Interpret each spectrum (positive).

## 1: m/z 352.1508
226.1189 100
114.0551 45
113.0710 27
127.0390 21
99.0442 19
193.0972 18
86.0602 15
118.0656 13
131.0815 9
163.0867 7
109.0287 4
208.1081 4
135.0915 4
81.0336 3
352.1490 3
The ion is C16H22N3O6+. Confidence 0.94. It comes off at 101 s.
Fragment ions: 86.0602 C4H8NO+; 99.0442 C5H7O2+; 109.0287 C6H5O2+; 113.0710 C5H9N2O+; 114.0551 C5H8NO2+; 118.0656 C8H8N+; 127.0390 C6H7O3+; 131.0815 C5H11N2O2+; 163.0867 C9H11N2O+ (loss of C7H11NO5); 193.0972 C10H13N2O2+ (loss of C6H9NO4); 226.1189 C10H16N3O3+ (loss of C6H6O3); 352.1490 C16H22N3O6+ (precursor)

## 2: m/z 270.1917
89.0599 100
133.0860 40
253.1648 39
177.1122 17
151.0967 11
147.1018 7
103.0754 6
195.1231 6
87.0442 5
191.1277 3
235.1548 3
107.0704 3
Likely formula C11H24O6 ([M+NH4]+, ion C11H28NO6+). Class: Organooxygen compounds. Confidence 0.99. It comes off at 103 s.
Fragment ions: 87.0442 C4H7O2+ (loss of C7H21NO4); 89.0599 C4H9O2+ (loss of C7H19NO4); 103.0754 C5H11O2+ (loss of C6H17NO4); 133.0860 C6H13O3+ (loss of C5H15NO3); 147.1018 C7H15O3+ (loss of C4H13NO3); 151.0967 C6H15O4+ (loss of C5H13NO2); 177.1122 C8H17O4+ (loss of C3H11NO2); 195.1231 C8H19O5+ (loss of C3H9NO); 253.1648 C11H25O6+ (loss of NH3)
Possible structures for C11H24O6 [M+NH4]+ (probability): 0.10 CC(CO)OCCOCCOCCOCCO (in silico); 0.10 CC(O)COCCOCCOCCOCCO; 0.07 2,5,8,11,14-Pentaoxahexadecan-16-ol, COCCOCCOCCOCCOCCO; 0.73 something else

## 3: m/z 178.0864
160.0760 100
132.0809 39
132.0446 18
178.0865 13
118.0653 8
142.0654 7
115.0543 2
Likely formula C10H11NO2 ([M+H]+, ion C10H12NO2+). Confidence 0.90. It comes off at 106 s.
Fragment ions: 118.0653 C8H8N+ (loss of C2H4O2); 132.0446 C8H6NO+ (loss of C2H6O); 132.0809 C9H10N+ (loss of CH2O2); 142.0654 C10H8N+ (loss of 2 H2O); 160.0760 C10H10NO+ (loss of H2O); 178.0865 C10H12NO2+ (precursor)
Possible structures for C10H11NO2 [M+H]+ (probability): 0.09 3-(2-hydroxyethyl)-1,3-dihydroindol-2-one, O=C1Nc2ccccc2C1CCO; 0.08 3-hydroxy-1,3,4,5-tetrahydro-1-benzazepin-2-one, O=C1Nc2ccccc2CCC1O; 0.04 3a-Hydroxyfuroindoline, OC12CCOC1Nc1ccccc12; 0.03 CC1c2ccccc2NC(=O)C1O (in silico); 0.76 something else

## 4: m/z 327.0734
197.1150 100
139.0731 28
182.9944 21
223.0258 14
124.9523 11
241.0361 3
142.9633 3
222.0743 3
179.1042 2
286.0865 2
Unassigned. It comes off at 106 s.

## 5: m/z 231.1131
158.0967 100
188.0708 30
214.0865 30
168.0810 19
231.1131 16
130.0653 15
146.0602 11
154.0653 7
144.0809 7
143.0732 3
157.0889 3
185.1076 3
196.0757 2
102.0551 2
[M+H]+, C13H14N2O2, CC1NC(C(=O)O)Cc2c1[nH]c1ccccc21, Tetrahydroharman-3-carboxylic acid [level 2]. (Alkaloids and derivatives / Harmala alkaloids). It comes off at 109 s.
Fragment ions: 102.0551 C4H8NO2+ (loss of C9H7N); 130.0653 C9H8N+ indolylmethyl (quinolinium); 144.0809 C10H10N+ (loss of C3H5NO2); 146.0602 C9H8NO+ (loss of C4H7NO); 154.0653 C11H8N+ (loss of C2H7NO2); 158.0967 C11H12N+ (loss of C2H3NO2); 168.0810 C12H10N+ (loss of CH5NO2); 185.1076 C12H13N2+ (loss of CH2O2); 188.0708 C11H10NO2+ (loss of C2H5N); 196.0757 C13H10NO+ (loss of H2O + NH3); 214.0865 C13H12NO2+ (loss of NH3); 231.1131 C13H15N2O2+ (precursor)

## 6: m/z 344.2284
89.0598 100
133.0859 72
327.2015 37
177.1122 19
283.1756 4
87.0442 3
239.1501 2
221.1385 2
heptaethylene glycol, OCCOCCOCCOCCOCCOCCOCCO; C14H30O8, [M+NH4]+. No standard was run. Class: Organooxygen compounds. Confidence 0.96. It comes off at 113 s.
Fragment ions: 89.0598 C4H9O2+; 133.0859 C6H13O3+; 177.1122 C8H17O4+ (loss of C6H17NO4); 327.2015 C14H31O8+ (loss of NH3)
Possible structures for C14H30O8 [M+NH4]+ (probability): 0.96 heptaethylene glycol, OCCOCCOCCOCCOCCOCCOCCO; 0.04 something else

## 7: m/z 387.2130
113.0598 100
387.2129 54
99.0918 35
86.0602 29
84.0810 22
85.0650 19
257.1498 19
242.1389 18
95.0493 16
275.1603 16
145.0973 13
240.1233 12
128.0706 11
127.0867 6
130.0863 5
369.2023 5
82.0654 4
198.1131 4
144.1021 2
Ion formula probably C18H31N2O7+. Confidence 0.70. It comes off at 114 s.
Fragment ions: 82.0654 C5H8N+; 84.0810 C5H10N+; 85.0650 C5H9O+; 86.0602 C4H8NO+; 95.0493 C6H7O+; 99.0918 C5H11N2+; 113.0598 C6H9O2+; 127.0867 C6H11N2O+; 128.0706 C6H10NO2+; 130.0863 C6H12NO2+; 145.0973 C6H13N2O2+; 240.1233 C12H18NO4+ (loss of C6H13NO3); 242.1389 C12H20NO4+ (loss of C6H11NO3); 257.1498 C12H21N2O4+ (loss of C6H10O3); 275.1603 C12H23N2O5+ (loss of C6H8O2); 369.2023 C18H29N2O6+ (loss of H2O); 387.2129 C18H31N2O7+ (precursor)

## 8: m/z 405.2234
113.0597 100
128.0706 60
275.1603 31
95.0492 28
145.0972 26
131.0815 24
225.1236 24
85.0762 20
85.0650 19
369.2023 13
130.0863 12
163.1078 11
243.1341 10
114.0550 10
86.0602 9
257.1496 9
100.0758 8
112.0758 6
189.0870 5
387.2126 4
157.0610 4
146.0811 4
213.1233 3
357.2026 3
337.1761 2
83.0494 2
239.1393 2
Likely formula C18H32N2O8 ([M+H]+, ion C18H33N2O8+). Confidence 0.94. It comes off at 116 s.
Fragment ions: 85.0650 C5H9O+; 85.0762 C4H9N2+; 86.0602 C4H8NO+; 95.0492 C6H7O+; 100.0758 C5H10NO+; 112.0758 C6H10NO+; 113.0597 C6H9O2+; 114.0550 C5H8NO2+; 128.0706 C6H10NO2+; 130.0863 C6H12NO2+; 131.0815 C5H11N2O2+; 145.0972 C6H13N2O2+; 163.1078 C6H15N2O3+; 189.0870 C7H13N2O4+; 225.1236 C11H17N2O3+ (loss of C7H16O5); 243.1341 C11H19N2O4+ (loss of C7H14O4); 257.1496 C12H21N2O4+ (loss of C6H12O4); 275.1603 C12H23N2O5+ (loss of C6H10O3); 369.2023 C18H29N2O6+ (loss of 2 H2O); 387.2126 C18H31N2O7+ (loss of H2O)
Possible structures for C18H32N2O8 [M+H]+ (probability): 0.14 COC(=O)C(CCCN(O)C(=O)C=C(C)CCO)NC(=O)CC(C)(O)CCO (in silico); 0.86 something else

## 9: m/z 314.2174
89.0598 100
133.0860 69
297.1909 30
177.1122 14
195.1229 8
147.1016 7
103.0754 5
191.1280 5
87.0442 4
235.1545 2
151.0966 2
Likely formula C13H28O7 ([M+NH4]+, ion C13H32NO7+). Class: Organooxygen compounds. Confidence 1.00. It comes off at 118 s.
Fragment ions: 89.0598 C4H9O2+; 103.0754 C5H11O2+; 133.0860 C6H13O3+ (loss of C7H19NO4); 147.1016 C7H15O3+ (loss of C6H17NO4); 195.1229 C8H19O5+ (loss of C5H13NO2); 297.1909 C13H29O7+ (loss of NH3)
Possible structures for C13H28O7 [M+NH4]+ (probability): 0.30 hexaethylene glycol monomethyl ether, COCCOCCOCCOCCOCCOCCO; 0.25 OCCCOCCOCCOCCOCCOCCO; 0.07 CC(O)COCCOCCOCCOCCOCCO; 0.38 something else

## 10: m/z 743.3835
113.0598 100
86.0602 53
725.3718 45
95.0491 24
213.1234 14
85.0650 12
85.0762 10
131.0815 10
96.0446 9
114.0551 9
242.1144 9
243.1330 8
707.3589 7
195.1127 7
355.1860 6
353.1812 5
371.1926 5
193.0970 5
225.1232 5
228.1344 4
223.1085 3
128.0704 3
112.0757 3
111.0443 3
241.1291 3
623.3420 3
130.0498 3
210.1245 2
Likely formula C33H54N6O13 ([M+H]+, ion C33H55N6O13+). Class: Carboxylic acids and derivatives. Confidence 0.94. It comes off at 119 s.
Fragment ions: 85.0650 C5H9O+; 85.0762 C4H9N2+; 86.0602 C4H8NO+; 95.0491 C6H7O+; 96.0446 C5H6NO+; 113.0598 C6H9O2+; 114.0551 C5H8NO2+; 131.0815 C5H11N2O2+; 193.0970 C10H13N2O2+; 195.1127 C10H15N2O2+; 213.1234 C10H17N2O3+; 225.1232 C11H17N2O3+; 242.1144 C10H16N3O4+; 355.1860 C17H27N2O6+; 707.3589 C33H51N6O11+ (loss of 2 H2O); 725.3718 C33H53N6O12+ (loss of H2O)

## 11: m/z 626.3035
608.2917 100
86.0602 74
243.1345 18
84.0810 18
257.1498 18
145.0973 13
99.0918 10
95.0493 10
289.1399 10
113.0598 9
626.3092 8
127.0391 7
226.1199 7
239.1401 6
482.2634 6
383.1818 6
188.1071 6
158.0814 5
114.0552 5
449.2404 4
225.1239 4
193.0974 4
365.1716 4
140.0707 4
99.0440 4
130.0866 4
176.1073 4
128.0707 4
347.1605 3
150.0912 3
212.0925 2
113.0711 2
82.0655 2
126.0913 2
Best formula C34H41F2N3O6 as [M+H]+; not identified further. It comes off at 120 s.
Fragment ions: 84.0810 C5H10N+; 86.0602 C4H8NO+; 95.0493 C6H7O+; 99.0440 C5H7O2+; 99.0918 C5H11N2+; 113.0598 C6H9O2+; 114.0552 C5H8NO2+; 127.0391 C6H7O3+; 130.0866 C6H12NO2+; 140.0707 C7H10NO2+; 145.0973 C6H13N2O2+; 158.0814 C7H12NO3+; 188.1071 C12H14NO+; 193.0974 C10H13N2O2+; 226.1199 C7H17FN3O4+; 257.1498 C12H21N2O4+; 608.2917 C34H40F2N3O5+ (loss of H2O); 626.3092 C34H42F2N3O6+ (precursor)

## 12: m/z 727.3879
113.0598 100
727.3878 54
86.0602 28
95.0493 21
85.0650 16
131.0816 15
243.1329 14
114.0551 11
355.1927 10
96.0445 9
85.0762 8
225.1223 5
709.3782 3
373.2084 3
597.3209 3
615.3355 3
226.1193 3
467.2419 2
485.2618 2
Level 2: desferricoprogen B | C33H54N6O12 | [M+H]+ | CC(=CC(=O)N(O)CCCC(N)C(=O)OCCC(C)=CC(=O)N(O)CCCC1NC(=O)C(CCCN(O)C(=O)C=C(C)CCO)NC1=O)CCO. Class: Organic acids and derivatives > Carboxylic acids and derivatives. It comes off at 120 s.
Fragment ions: 85.0650 C5H9O+; 85.0762 C4H9N2+; 86.0602 C4H8NO+; 95.0493 C6H7O+; 96.0445 C5H6NO+; 113.0598 C6H9O2+; 114.0551 C5H8NO2+; 131.0816 C5H11N2O2+; 226.1193 C10H16N3O3+; 243.1329 C9H17N5O3+•; 727.3878 C33H55N6O12+ (precursor)

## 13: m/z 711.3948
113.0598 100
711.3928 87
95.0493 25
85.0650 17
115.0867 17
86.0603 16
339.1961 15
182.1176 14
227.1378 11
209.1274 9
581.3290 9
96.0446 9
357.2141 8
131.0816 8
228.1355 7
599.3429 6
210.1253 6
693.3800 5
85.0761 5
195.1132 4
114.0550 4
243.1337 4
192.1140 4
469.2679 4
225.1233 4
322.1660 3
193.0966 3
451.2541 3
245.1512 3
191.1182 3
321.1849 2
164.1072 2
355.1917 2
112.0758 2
Ion C33H55N6O11+; neutral C33H54N6O11, RDBE 10; structure open. It comes off at 122 s.
Fragment ions: 85.0650 C5H9O+; 85.0761 C4H9N2+; 86.0603 C4H8NO+; 95.0493 C6H7O+; 96.0446 C5H6NO+; 113.0598 C6H9O2+; 114.0550 C5H8NO2+; 115.0867 C5H11N2O+; 131.0816 C5H11N2O2+; 182.1176 C10H16NO2+; 192.1140 C10H14N3O+; 195.1132 C10H15N2O2+; 227.1378 C9H17N5O2+•; 243.1337 C11H19N2O4+; 339.1961 C22H27O3+; 357.2141 C16H29N4O5+; 581.3290 C27H45N6O8+ (loss of C6H10O3); 693.3800 C33H53N6O10+ (loss of H2O); 711.3928 C33H55N6O11+ (precursor)

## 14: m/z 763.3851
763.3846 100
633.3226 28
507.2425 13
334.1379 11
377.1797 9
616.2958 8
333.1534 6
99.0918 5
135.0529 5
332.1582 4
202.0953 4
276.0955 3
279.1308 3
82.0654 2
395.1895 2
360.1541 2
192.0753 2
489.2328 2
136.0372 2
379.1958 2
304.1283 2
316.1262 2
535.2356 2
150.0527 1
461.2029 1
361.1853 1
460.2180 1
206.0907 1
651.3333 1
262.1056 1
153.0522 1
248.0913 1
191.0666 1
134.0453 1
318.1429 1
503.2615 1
Likely formula C34H56N6O12 ([M+Na]+, ion C34H56N6NaO12+). Another ion of the same compound would help confirm this. Confidence 0.91. It comes off at 124 s.
Fragment ions: 82.0654 C5H8N+; 99.0918 C5H11N2+; 135.0529 C5H8N2NaO+; 136.0372 C5H7NNaO2+; 150.0527 C6H9NNaO2+; 191.0666 C6H11N2O5+; 192.0753 C7H11N3NaO2+; 202.0953 C9H13N3NaO+; 206.0907 C8H13N3NaO2+; 276.0955 C11H15N3NaO4+; 318.1429 C14H21N3NaO4+; 332.1582 C15H23N3NaO4+; 334.1379 C14H21N3NaO5+; 360.1541 C16H23N3NaO5+; 616.2958 C28H43N5NaO9+ (loss of C6H13NO3); 763.3846 C34H56N6NaO12+ (precursor)

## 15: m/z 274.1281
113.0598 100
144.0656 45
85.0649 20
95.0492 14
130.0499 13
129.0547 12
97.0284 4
The ion is C12H20NO6+. Confidence 0.97. It comes off at 125 s.
Fragment ions: 85.0649 C5H9O+ (loss of C7H11NO5); 95.0492 C6H7O+ (loss of C6H13NO5); 113.0598 C6H9O2+ (loss of C6H11NO4); 129.0547 C6H9O3+ (loss of C6H11NO3); 130.0499 C5H8NO3+ (loss of C7H12O3); 144.0656 C6H10NO3+ (loss of C6H10O3)

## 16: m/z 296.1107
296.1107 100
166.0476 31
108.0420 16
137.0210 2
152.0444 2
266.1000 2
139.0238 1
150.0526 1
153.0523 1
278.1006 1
The ion is C12H19NNaO6+. Another ion of the same compound would help confirm this. Confidence 0.95. It comes off at 128 s.
Fragment ions: 108.0420 C4H7NNaO+ (loss of C8H12O5); 137.0210 C5H6NaO3+ (loss of C7H13NO3); 139.0238 C3H7O6+ (loss of C9H12NNa); 166.0476 C6H9NNaO3+ (loss of C6H10O3); 266.1000 C11H17NNaO5+ (loss of CH2O); 296.1107 C12H19NNaO6+ (precursor)

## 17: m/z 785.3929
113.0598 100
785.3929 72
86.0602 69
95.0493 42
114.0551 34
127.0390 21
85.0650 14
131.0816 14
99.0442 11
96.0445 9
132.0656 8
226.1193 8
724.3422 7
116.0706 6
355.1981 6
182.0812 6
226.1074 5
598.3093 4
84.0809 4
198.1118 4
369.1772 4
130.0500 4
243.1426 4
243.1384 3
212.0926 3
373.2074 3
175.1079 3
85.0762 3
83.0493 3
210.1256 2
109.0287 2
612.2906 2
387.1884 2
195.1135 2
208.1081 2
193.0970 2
Likely formula C35H56N6O14 ([M+H]+, ion C35H57N6O14+). Class: Carboxylic acids and derivatives. Confidence 0.96. It comes off at 132 s.
Fragment ions: 85.0650 C5H9O+; 86.0602 C4H8NO+; 95.0493 C6H7O+; 96.0445 C5H6NO+; 99.0442 C5H7O2+; 113.0598 C6H9O2+; 114.0551 C5H8NO2+; 116.0706 C5H10NO2+; 127.0390 C6H7O3+; 131.0816 C5H11N2O2+; 132.0656 C5H10NO3+; 182.0812 C9H12NO3+; 226.1074 C11H16NO4+; 226.1193 C10H16N3O3+; 355.1981 C16H27N4O5+; 724.3422 C33H50N5O13+ (loss of C2H7NO); 785.3929 C35H57N6O14+ (precursor)
Possible structures for C35H56N6O14 [M+H]+ (probability): 0.16 Deferrihydroxycoprogen, CC(=O)NC(CCCN(O)C(=O)C=C(C)C(O)CO)C(=O)OCCC(C)=CC(=O)N(O)CCCC1N=C(O)C(CCCN(O)C(=O)C=C(C)CCO)N=C1O; 0.04 CC(=CC(=O)N(O)CCCC(C(=O)OCCC(C)=CC(=O)N(O)CCCC1N=C(O)C(CCCN(O)C(=O)C=C(C)CC(=O)O)N=C1O)[N+](C)(C)[O-])CCO (in silico); 0.80 something else

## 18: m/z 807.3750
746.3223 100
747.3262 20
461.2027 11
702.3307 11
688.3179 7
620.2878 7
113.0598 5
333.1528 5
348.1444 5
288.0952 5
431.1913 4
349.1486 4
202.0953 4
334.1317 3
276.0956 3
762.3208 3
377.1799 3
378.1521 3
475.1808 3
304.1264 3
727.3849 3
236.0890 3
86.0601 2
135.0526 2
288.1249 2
Likely formula C35H56N6O14 ([M+Na]+, ion C35H56N6NaO14+). Class: Carboxylic acids and derivatives. Another ion of the same compound would help confirm this. Confidence 0.91. It comes off at 133 s.
Fragment ions: 113.0598 C6H9O2+; 702.3307 C32H49N5NaO11+ (loss of C3H7NO3); 746.3223 C33H49N5NaO13+ (loss of C2H7NO)

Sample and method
Source: Eutypa lata
Acquired on: Q Exactive
Preparation in this study: Fungal culture extracts analysed by LC-MS on a Q Exactive.
Extract: culture extract
Project: Fungal siderophores with iron-addition
MassIVE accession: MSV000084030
